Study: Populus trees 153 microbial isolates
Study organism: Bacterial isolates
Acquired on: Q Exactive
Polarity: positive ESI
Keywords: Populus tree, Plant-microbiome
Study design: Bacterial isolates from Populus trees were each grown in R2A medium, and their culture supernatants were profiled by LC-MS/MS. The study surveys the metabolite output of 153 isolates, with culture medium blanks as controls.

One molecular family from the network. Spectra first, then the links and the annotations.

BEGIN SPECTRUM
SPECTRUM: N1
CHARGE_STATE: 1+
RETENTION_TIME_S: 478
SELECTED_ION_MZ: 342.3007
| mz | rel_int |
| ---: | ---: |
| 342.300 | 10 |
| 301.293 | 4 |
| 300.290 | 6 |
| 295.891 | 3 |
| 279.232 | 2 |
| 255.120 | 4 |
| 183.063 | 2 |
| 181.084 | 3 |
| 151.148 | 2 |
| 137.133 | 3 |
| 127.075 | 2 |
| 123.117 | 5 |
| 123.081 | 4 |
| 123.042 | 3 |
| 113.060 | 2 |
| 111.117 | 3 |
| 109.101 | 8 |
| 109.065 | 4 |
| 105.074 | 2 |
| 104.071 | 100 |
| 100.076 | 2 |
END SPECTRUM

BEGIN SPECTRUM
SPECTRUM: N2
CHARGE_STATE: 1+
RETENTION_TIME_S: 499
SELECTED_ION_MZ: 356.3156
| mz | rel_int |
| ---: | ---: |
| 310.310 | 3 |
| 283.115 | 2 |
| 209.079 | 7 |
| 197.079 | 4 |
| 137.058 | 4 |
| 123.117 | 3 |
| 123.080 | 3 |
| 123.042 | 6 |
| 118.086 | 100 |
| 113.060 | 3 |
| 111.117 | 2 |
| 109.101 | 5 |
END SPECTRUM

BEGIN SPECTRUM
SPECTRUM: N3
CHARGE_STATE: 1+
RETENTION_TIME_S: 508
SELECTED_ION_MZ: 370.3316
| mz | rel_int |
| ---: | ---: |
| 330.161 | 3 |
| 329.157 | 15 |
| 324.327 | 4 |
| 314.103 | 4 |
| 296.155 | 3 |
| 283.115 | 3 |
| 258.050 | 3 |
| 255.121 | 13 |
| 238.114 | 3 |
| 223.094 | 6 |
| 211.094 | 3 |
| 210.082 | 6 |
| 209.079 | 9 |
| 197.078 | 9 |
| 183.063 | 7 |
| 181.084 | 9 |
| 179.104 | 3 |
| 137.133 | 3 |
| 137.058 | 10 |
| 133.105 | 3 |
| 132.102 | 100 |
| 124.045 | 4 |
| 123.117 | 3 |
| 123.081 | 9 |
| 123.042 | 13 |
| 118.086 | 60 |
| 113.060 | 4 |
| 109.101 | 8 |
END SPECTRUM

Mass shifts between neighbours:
N2 = N1 +CH2 (14.015)
N3 = N2 +CH2 (14.016)

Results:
N2: C21H41NO3, [M+H]+: CCCCCCCCCCCCCCCC(=O)NC(C(=O)O)C(C)C or an isomer (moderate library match). Branching and double-bond position are not determined by this spectrum.
N1: Composition C20H40NO3+; not identified further.
N3: Likely formula C22H43NO3 ([M+H]+, ion C22H44NO3+).
